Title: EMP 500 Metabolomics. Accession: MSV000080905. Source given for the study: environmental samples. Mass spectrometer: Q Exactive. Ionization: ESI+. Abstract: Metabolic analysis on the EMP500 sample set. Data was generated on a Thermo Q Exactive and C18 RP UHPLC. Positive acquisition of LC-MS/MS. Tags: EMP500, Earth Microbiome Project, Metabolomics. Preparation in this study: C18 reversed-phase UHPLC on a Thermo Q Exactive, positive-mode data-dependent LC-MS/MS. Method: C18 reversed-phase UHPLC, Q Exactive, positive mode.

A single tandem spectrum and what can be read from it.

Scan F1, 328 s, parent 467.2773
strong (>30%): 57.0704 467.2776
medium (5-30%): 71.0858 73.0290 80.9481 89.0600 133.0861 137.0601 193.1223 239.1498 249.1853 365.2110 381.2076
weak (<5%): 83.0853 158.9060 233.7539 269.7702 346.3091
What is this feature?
Composition C27H40NaO5+; not identified further. Another ion of the same compound would help confirm this. Estimated probability 0.93.
